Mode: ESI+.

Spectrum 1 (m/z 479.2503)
70.0655: 1.00 <C4H8N+>
72.0812: 0.28 <C4H10N+>
84.0810: 0.19 <C5H10N+>
86.0966: 0.72 <C5H12N+>
104.0528: 0.09
110.0714: 0.25 <C5H8N3+>
116.0707: 0.15 <C5H10NO2+>
120.0809: 0.26
136.0758: 0.27 <C8H10NO+>
201.1234: 0.09 <C9H17N2O3+>
223.1558: 0.19 <C11H19N4O+>
229.1548: 0.09 <C11H21N2O3+>
251.1504: 0.23
263.1391: 0.29 <C14H19N2O3+>
Annotation?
Likely formula C23H34N4O7 ([M+H]+, ion C23H35N4O7+). Elutes at 126 s.

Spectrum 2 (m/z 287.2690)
60.0449: 0.07 <C2H6NO+>
70.0655: 0.21 <C4H8N+>
72.0811: 0.15 <C4H10N+>
84.0810: 0.11 <C5H10N+>
86.0966: 0.34 <C5H12N+>
116.0707: 0.34 <C5H10NO2+ (C11H25N lost)>
120.0809: 0.06
127.0867: 0.05 <C6H11N2O+ (C10H24O lost)>
129.1022: 0.05
143.1180: 0.13 <C7H15N2O+ (C9H20O lost)>
173.1285: 0.04 <C8H17N2O2+ (C8H18 lost)>
252.2319: 0.04 <C16H30NO+ (H2O + NH3 lost)>
269.2586: 0.09 <C16H33N2O+ (H2O lost)>
287.2690: 1.00 <precursor>
What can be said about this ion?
Ion formula probably C16H35N2O2+. Elutes at 98 s.

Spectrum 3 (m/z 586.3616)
70.0655: 1.00 <C4H8N+>
86.0966: 0.28 <C5H12N+>
89.0599: 0.16
120.0809: 0.32
133.0859: 0.09
183.1493: 0.26 <C10H19N2O+>
211.1444: 0.28 <C11H19N2O2+>
217.1337: 0.11 <C13H17N2O+>
229.1549: 0.81 <C11H21N2O3+>
230.1582: 0.09
245.1288: 0.07 <C14H17N2O2+>
343.1653: 0.08 <C19H23N2O4+>
358.2133: 0.09 <C20H28N3O3+>
376.2241: 0.08 <C20H30N3O4+>
What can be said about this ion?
Likely formula C31H47N5O6 ([M+H]+, ion C31H48N5O6+). Likely class: Polypeptides. Elutes at 195 s.

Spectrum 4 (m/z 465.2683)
70.0655: 0.41 <C4H8N+>
72.0811: 0.38 <C4H10N+>
84.0810: 0.13 <C5H10N+>
86.0966: 1.00 <C5H12N+>
116.0707: 0.12 <C5H10NO2+>
120.0808: 0.59
132.1019: 0.08 <C6H14NO2+>
136.0758: 0.32 <C8H10NO+>
143.1180: 0.13 <C7H15N2O+>
207.1130: 0.21 <C11H15N2O2+>
231.1707: 0.10 <C11H23N2O3+>
235.1079: 0.21 <C12H15N2O3+>
249.1236: 0.10 <C13H17N2O3+>
465.2693: 0.18 <precursor>
Identity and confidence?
Likely formula C23H36N4O6 ([M+H]+, ion C23H37N4O6+). Elutes at 144 s.

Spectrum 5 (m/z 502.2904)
70.0655: 0.30 <C4H8N+>
72.0811: 0.34 <C4H10N+>
84.0446: 0.10 <C4H6NO+>
84.0810: 0.12 <C5H10N+>
86.0966: 1.00 <C5H12N+>
116.0708: 0.32 <C5H10NO2+>
143.1181: 0.10 <C7H15N2O+>
159.1131: 0.22 <C7H15N2O2+>
171.1131: 0.09 <C8H15N2O2+>
187.1078: 0.17 <C8H15N2O3+>
201.1234: 0.10 <C9H17N2O3+>
203.1027: 0.25 <C8H15N2O4+>
242.1503: 0.10 <C11H20N3O3+>
243.1330: 0.09
What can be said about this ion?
Likely formula C22H39N5O8 ([M+H]+, ion C22H40N5O8+). Elutes at 119 s.

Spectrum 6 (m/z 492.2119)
70.0655: 0.47 <C4H8N+>
72.0811: 0.26 <C4H10N+>
84.0447: 0.12 <C4H6NO+>
84.0809: 0.17 <C5H10N+>
86.0966: 1.00 <C5H12N+>
87.0998: 0.10
116.0707: 0.17 <C5H10NO2+>
120.0808: 0.13
132.1019: 0.10 <C6H14NO2+>
136.0757: 0.11 <C8H10NO+>
217.1181: 0.09 <C9H17N2O4+>
230.0774: 0.24 <C8H12N3O5+>
244.1293: 0.10 <C10H18N3O4+>
343.1620: 0.11 <C14H23N4O6+ (C5H11NO2S lost)>
Annotation?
Likely formula C19H33N5O8S ([M+H]+, ion C19H34N5O8S+). Likely class: Polypeptides. Elutes at 110 s.
Candidates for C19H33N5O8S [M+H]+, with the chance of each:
- CCC(C)C(NC(=O)C(CC(=O)O)NC(=O)C(N)CC(N)=O)C(=O)NC(CCSC)C(=O)O (in silico), p=0.08
- CCC(C)C(NC(=O)C(CC(N)=O)NC(=O)C(N)CC(=O)O)C(=O)NC(CCSC)C(=O)O (in silico), p=0.03
- none of these, p=0.89

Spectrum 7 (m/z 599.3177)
70.0655: 0.30 <C4H8N+>
72.0811: 0.10 <C4H10N+>
84.0809: 0.06 <C5H10N+>
86.0966: 0.35 <C5H12N+>
120.0809: 0.09
215.1395: 0.06 <C10H19N2O3+>
282.1426: 0.07
293.1588: 0.07
339.1644: 1.00
340.1676: 0.15
440.2275: 0.07
486.2325: 0.66 <C22H33N5NaO6+ (C6H11NO lost)>
487.2348: 0.18
599.3170: 0.80 <precursor>
What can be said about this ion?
Likely formula C28H44N6O7 ([M+Na]+, ion C28H44N6NaO7+). Elutes at 170 s.

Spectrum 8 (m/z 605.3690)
70.0655: 0.69 <C4H8N+>
72.0811: 0.33 <C4H10N+>
84.0810: 0.16 <C5H10N+>
86.0966: 1.00 <C5H12N+>
89.0599: 0.09
110.0715: 0.11 <C5H8N3+>
116.0708: 0.15 <C5H10NO2+>
120.0809: 0.29
136.0758: 0.08 <C8H10NO+>
157.1336: 0.17 <C8H17N2O+>
159.0918: 0.08 <C10H11N2+>
229.1546: 0.11 <C11H21N2O3+>
242.1499: 0.08 <C11H20N3O3+>
279.1335: 0.08 <C14H19N2O4+>
What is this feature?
The ion is C30H49N6O7+. Elutes at 170 s.

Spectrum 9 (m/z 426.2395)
70.0655: 0.31 <C4H8N+>
72.0812: 0.17 <C4H10N+>
84.0810: 0.16 <C5H10N+>
86.0966: 1.00 <C5H12N+>
106.0499: 0.06 <C3H8NO3+>
110.0713: 0.06 <C5H8N3+>
116.0706: 0.07 <C5H10NO2+>
120.0809: 0.81
121.0843: 0.06
166.0865: 0.09 <C9H12NO2+>
233.1651: 0.42 <C14H21N2O+ (C10H11NO3 lost)>
261.1599: 0.13 <C15H21N2O2+ (C9H11NO2 lost)>
313.1532: 0.08
409.2198: 0.07
Best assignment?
Likely formula C24H31N3O4 ([M+H]+, ion C24H32N3O4+). Likely class: Polypeptides. Elutes at 179 s.
Candidates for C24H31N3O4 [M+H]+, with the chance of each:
- Ile-Phe-Phe, CCC(C)C(N)C(=O)NC(Cc1ccccc1)C(=O)NC(Cc1ccccc1)C(=O)O, p=0.44
- Leu-Phe-Phe, CC(C)CC(N)C(=O)NC(Cc1ccccc1)C(=O)NC(Cc1ccccc1)C(=O)O, p=0.09
- none of these, p=0.47

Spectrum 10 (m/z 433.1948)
72.0812: 0.30 <C4H10N+>
74.0604: 0.23 <C3H8NO+>
84.0446: 0.30 <C4H6NO+>
86.0966: 1.00 <C5H12N+>
88.0394: 0.20 <C3H6NO2+>
102.0551: 0.74 <C4H8NO2+>
110.0714: 0.26 <C5H8N3+>
132.1019: 0.30 <C6H14NO2+>
141.0659: 0.23 <C6H9N2O2+>
145.0610: 0.23 <C5H9N2O3+>
159.0768: 0.23 <C6H11N2O3+>
173.0559: 0.33 <C6H9N2O4+>
187.0715: 0.37 <C7H11N2O4+>
302.0976: 0.35 <C11H16N3O7+ (C6H13NO2 lost)>
Identity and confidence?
Likely formula C17H28N4O9 ([M+H]+, ion C17H29N4O9+). Likely class: Polypeptides. Elutes at 66 s.

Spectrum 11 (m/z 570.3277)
70.0655: 0.71 <C4H8N+>
72.0811: 0.27 <C4H10N+>
84.0809: 0.11 <C5H10N+>
86.0966: 0.23 <C5H12N+>
129.1025: 0.11
136.0759: 0.09 <C8H10NO+>
183.1130: 0.12 <C9H15N2O2+>
186.0874: 0.14 <C7H12N3O3+>
187.1077: 0.09 <C8H15N2O3+>
215.1394: 1.00 <C10H19N2O3+>
229.1305: 0.14 <C9H17N4O3+>
257.1244: 0.25
328.1974: 0.15
356.1932: 0.17 <C15H26N5O5+>
Which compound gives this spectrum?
Likely formula C25H43N7O8 ([M+H]+, ion C25H44N7O8+). Likely class: Polypeptides. Elutes at 109 s.
Candidates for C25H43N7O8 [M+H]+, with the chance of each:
- CC(N)C(=O)NCC(=O)NCC(=O)NC(C)C(=O)NC(C(=O)N1CCCC1C(=O)NC(C(=O)O)C(C)C)C(C)C (in silico), p=0.07
- CC(NC(=O)CN)C(=O)NCC(=O)NC(C)C(=O)NC(C(=O)N1CCCC1C(=O)NC(C(=O)O)C(C)C)C(C)C (in silico), p=0.03
- none of these, p=0.90

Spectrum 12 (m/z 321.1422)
70.0655: 0.27 <C4H8N+>
72.0811: 0.73 <C4H10N+>
74.0604: 0.27 <C3H8NO+>
84.0809: 0.21 <C5H10N+>
86.0966: 0.48 <C5H12N+>
116.0707: 0.21 <C5H10NO2+>
143.1180: 0.94 <C7H15N2O+ (C7H7NaO4 lost)>
150.0584: 0.26
161.0925: 0.36 <C6H13N2O3+ (C8H9NaO2 lost)>
171.1130: 0.27 <C8H15N2O2+ (C6H7NaO3 lost)>
189.0874: 0.35 <C7H13N2O4+ (C7H9NaO lost)>
285.1230: 0.74
303.1335: 0.72 <C14H20N2NaO4+ (H2O lost)>
321.1444: 1.00 <precursor>
What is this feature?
The ion is C14H22N2NaO5+. Another ion of the same compound would help confirm this. Elutes at 63 s.

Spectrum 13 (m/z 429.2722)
70.0655: 0.88 <C4H8N+>
72.0812: 0.15 <C4H10N+>
74.0604: 0.04 <C3H8NO+>
84.0810: 0.07 <C5H10N+>
86.0966: 0.40 <C5H12N+>
101.0711: 0.04 <C4H9N2O+>
116.0708: 0.06 <C5H10NO2+>
173.1287: 0.21 <C8H17N2O2+>
187.1445: 0.04 <C9H19N2O2+>
201.1234: 0.06 <C9H17N2O3+>
215.1395: 0.14 <C10H19N2O3+>
228.1346: 0.05 <C10H18N3O3+>
229.1550: 1.00 <C11H21N2O3+>
230.1584: 0.12
Best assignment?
Likely formula C20H36N4O6 ([M+H]+, ion C20H37N4O6+). Elutes at 127 s.
Candidates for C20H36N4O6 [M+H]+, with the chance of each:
- CCC(C)C(NC(=O)C1CCCN1C(=O)C(NC(=O)C(N)C(C)O)C(C)C)C(=O)O (in silico), p=0.09
- CC(C)CC(NC(=O)C1CCCN1C(=O)C(NC(=O)C(N)C(C)O)C(C)C)C(=O)O (in silico), p=0.03
- none of these, p=0.88

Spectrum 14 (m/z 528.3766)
70.0655: 0.35 <C4H8N+>
72.0811: 0.48 <C4H10N+>
86.0966: 1.00 <C5H12N+>
120.0808: 0.08
157.1338: 0.64 <C8H17N2O+>
185.1286: 0.92 <C9H17N2O2+>
185.1647: 0.32 <C10H21N2O+>
213.1597: 0.22 <C11H21N2O2+>
239.1757: 0.08 <C13H23N2O2+>
245.1860: 0.19 <C12H25N2O3+>
284.1968: 0.54 <C14H26N3O3+>
285.1997: 0.07
302.1494: 0.19
397.2800: 0.07 <C20H37N4O4+ (C6H13NO2 lost)>
Annotation?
Likely formula C26H49N5O6 ([M+H]+, ion C26H50N5O6+). Likely class: Carboxylic acids and derivatives. Elutes at 180 s.

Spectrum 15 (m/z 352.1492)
70.0655: 0.25 <C4H8N+>
72.0812: 0.32 <C4H10N+>
84.0446: 0.18 <C4H6NO+>
84.0810: 0.30 <C5H10N+>
86.0966: 0.34 <C5H12N+>
102.0551: 0.26 <C4H8NO2+>
120.0809: 1.00
129.1023: 0.17
141.0659: 0.90 <C6H9N2O2+>
159.0767: 0.78 <C6H11N2O3+ (C10H11NO3 lost)>
166.0865: 0.98 <C9H12NO2+ (C7H10N2O4 lost)>
187.0715: 0.59 <C7H11N2O4+ (C9H11NO2 lost)>
195.0741: 0.15
308.1574: 0.22
Which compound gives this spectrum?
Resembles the [M+H]+ spectrum of Glu-Val-Phe (CC(C)C(NC(=O)C(N)CCC(=O)O)C(=O)NC(Cc1ccccc1)C(=O)O, m/z 394.1973); the precursor differs by -C3H6. Ion C16H22N3O6+, neutral C16H21N3O6. Treat the relationship as a lead only. Elutes at 89 s.

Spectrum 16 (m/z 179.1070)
56.9653: 0.08
58.0657: 0.32
73.0287: 0.08 <C3H5O2+ (C8H10 lost)>
91.0543: 0.34 <C7H7+ (C4H8O2 lost)>
117.0702: 0.06 <C9H9+ (C2H6O2 lost)>
119.0493: 0.72 <C8H7O+ (C3H8O lost)>
119.0857: 1.00 <C9H11+ (C2H4O2 lost)>
120.0526: 0.09
120.0889: 0.10
121.0648: 0.05 <C8H9O+ (C3H6O lost)>
133.1013: 0.30 <C10H13+ (CH2O2 lost)>
137.0962: 0.13 <C9H13O+ (C2H2O lost)>
161.0963: 0.15 <C11H13O+ (H2O lost)>
179.1067: 0.23 <precursor>
Annotation?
The ion is C11H15O2+. Elutes at 140 s.

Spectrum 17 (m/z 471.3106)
95.0857: 0.35 <C7H11+>
105.0700: 0.26 <C8H9+>
107.0857: 0.29 <C8H11+>
119.0857: 0.46 <C9H11+>
131.0858: 0.26 <C10H11+>
133.1013: 0.40 <C10H13+>
140.0682: 0.40
145.1013: 0.44 <C11H13+>
147.1169: 0.28 <C11H15+>
157.1014: 0.31 <C12H13+>
159.1170: 0.57 <C12H15+>
161.1328: 1.00 <C12H17+>
173.1327: 0.44 <C13H17+>
185.1327: 0.24 <C14H17+>
Identity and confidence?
The ion is C29H43O5+. Elutes at 217 s.

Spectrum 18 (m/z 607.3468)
70.0656: 0.63 <C4H8N+>
72.0812: 0.43 <C4H10N+>
84.0446: 0.09 <C4H6NO+>
84.0811: 0.19 <C5H10N+>
86.0966: 1.00 <C5H12N+>
110.0714: 0.12 <C5H8N3+>
116.0708: 0.16 <C5H10NO2+>
120.0809: 0.64
136.0760: 0.13 <C8H10NO+>
143.1186: 0.13 <C7H15N2O+>
157.1333: 0.09 <C8H17N2O+>
171.1125: 0.09 <C8H15N2O2+>
201.1227: 0.13 <C9H17N2O3+>
215.1392: 0.12 <C10H19N2O3+>
Best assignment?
Likely formula C16H24N2O3 ([2M+Na]+, ion C32H48N4NaO6+). Likely class: Carboxylic acids and derivatives. Another ion of the same compound would help confirm this. Elutes at 169 s.

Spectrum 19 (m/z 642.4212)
70.0656: 0.25 <C4H8N+>
72.0812: 0.16 <C4H10N+>
84.0446: 0.08 <C4H6NO+>
86.0967: 1.00 <C5H12N+>
101.0710: 0.09 <C4H9N2O+>
118.0864: 0.11 <C5H12NO2+>
120.0811: 0.07
131.1182: 0.08 <C6H15N2O+>
157.1339: 0.18 <C8H17N2O+>
185.1286: 0.25 <C9H17N2O2+>
200.1398: 0.07 <C9H18N3O2+>
242.1502: 0.22 <C11H20N3O3+>
298.2123: 0.07 <C15H28N3O3+>
327.2028: 0.07
Annotation?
Likely formula C30H55N7O8 ([M+H]+, ion C30H56N7O8+). Likely class: Carboxylic acids and derivatives. Elutes at 168 s.

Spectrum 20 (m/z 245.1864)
69.0703: 0.05 <C5H9+ (C7H16N2O3 lost)>
72.0811: 0.10 <C4H10N+ (C8H15NO3 lost)>
84.0810: 0.04 <C5H10N+ (C7H15NO3 lost)>
86.0966: 1.00 <C5H12N+ (C7H13NO3 lost)>
87.0998: 0.06
132.1020: 0.22 <C6H14NO2+ (C6H11NO lost)>
245.1855: 0.05 <precursor>
Identity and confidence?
[M+H]+, C12H24N2O3, CCC(C)C(NC(=O)C(N)CC(C)C)C(=O)O, H-Leu-Ile-OH [level 2] No standard was run, so an isomer is possible. Elutes at 132 s.

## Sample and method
Species: Mus musculus
MS platform: Q Exactive
Study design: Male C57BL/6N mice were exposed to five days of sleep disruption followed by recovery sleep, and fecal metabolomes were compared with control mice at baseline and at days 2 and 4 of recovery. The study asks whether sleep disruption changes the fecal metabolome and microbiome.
Strain: C57BL/6N
Method: C18 UHPLC, Q Exactive, positive mode
Material: feces
Data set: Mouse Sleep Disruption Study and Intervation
